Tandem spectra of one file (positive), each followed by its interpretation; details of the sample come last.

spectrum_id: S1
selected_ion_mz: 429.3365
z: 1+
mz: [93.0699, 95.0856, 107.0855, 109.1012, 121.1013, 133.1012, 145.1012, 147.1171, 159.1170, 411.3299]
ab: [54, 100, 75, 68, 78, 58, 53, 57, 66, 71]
annotation: ["C7H9+", "C7H11+", "C8H11+", "C8H13+", "C9H13+", null, null, "C11H15+", "C12H15+", null]
Annotation: Ion formula C28H45O3+; adduct and structure open. Eluted at 591 s.

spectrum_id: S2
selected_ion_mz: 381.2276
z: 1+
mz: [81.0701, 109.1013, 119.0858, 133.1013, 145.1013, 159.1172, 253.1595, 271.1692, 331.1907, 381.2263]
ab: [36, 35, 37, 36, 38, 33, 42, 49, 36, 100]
annotation: ["C6H9+", "C8H13+", "C9H11+", null, null, "C12H15+", "C18H21O+", "C18H23O2+", "C20H27O4+ loss of CH6O2", "precursor"]
Annotation: Ion formula C21H33O6+; adduct and structure open. Eluted at 606 s.

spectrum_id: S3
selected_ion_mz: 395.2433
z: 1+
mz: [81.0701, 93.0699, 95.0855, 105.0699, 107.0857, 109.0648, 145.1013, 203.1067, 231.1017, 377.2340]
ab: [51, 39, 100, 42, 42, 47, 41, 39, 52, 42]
annotation: ["C6H9+", "C7H9+", "C7H11+", "C8H9+", "C8H11+", "C7H9O+", null, "C13H15O2+", null, null]
Annotation: Ion formula C22H35O6+; adduct and structure open. Eluted at 610 s.

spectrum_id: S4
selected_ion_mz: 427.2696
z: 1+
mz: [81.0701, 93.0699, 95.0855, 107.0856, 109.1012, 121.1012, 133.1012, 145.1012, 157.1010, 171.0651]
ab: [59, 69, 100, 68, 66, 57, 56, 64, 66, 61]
annotation: ["C6H9+", "C7H9+", "C7H11+", "C8H11+", "C8H13+", "C9H13+", null, null, null, "C8H11O4+"]
Annotation: Tentative composition C23H39O7+. Eluted at 616 s.

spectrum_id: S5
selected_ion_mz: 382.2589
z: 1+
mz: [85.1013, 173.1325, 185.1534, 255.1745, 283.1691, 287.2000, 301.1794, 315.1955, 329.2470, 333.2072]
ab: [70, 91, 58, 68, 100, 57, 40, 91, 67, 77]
annotation: ["C6H13+", "C13H17+", "C11H21O2+", "C18H23O+", "C19H23O2+ loss of C2H13NO3", "C19H27O2+ loss of C2H9NO3", "C19H25O3+ loss of C2H11NO2", "C20H27O3+ loss of CH9NO2", null, "C20H29O4+ loss of CH7NO"]
Annotation: Ion formula C21H36NO5+; adduct and structure open. Eluted at 620 s.

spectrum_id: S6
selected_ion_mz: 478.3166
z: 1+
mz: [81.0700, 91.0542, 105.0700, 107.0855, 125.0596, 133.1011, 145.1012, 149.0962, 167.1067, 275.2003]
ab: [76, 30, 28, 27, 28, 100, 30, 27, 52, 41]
annotation: ["C6H9+", "C7H7+", "C8H9+", "C8H11+", "C7H9O2+", null, null, "C10H13O+", "C10H15O2+", "C18H27O2+"]
Annotation: Ion formula C27H44NO6+; adduct and structure open. Eluted at 623 s.

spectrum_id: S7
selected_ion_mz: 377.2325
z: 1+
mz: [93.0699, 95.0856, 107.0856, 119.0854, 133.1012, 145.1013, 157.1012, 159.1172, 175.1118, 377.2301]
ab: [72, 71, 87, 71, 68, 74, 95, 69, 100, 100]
annotation: ["C7H9+", "C7H11+", "C8H11+", "C9H11+", null, null, null, "C12H15+", "C12H15O+", "precursor"]
Annotation: Ion formula C22H33O5+; adduct and structure open. Eluted at 625 s.

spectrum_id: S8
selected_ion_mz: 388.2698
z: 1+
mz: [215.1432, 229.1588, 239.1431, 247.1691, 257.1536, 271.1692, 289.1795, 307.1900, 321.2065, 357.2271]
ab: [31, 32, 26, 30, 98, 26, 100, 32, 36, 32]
annotation: [null, null, null, null, "C17H21O2+", "C18H23O2+", "C18H25O3+ loss of C2H13NO3", "C18H27O4+ loss of C2H11NO2", "C19H29O4+ loss of CH9NO2", "C19H33O6+ loss of CH5N"]
Annotation: Likely formula C20H34O6 ([M+NH4]+, ion C20H38NO6+). Eluted at 625 s.

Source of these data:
Source given for the study: environmental samples
Acquired on: Q Exactive
Study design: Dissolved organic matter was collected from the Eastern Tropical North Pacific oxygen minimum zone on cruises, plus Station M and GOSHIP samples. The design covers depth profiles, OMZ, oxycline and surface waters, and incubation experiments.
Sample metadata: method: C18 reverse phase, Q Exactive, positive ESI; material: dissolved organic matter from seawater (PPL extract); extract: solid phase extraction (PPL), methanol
Study: Lab ETNP 2017 and 2018
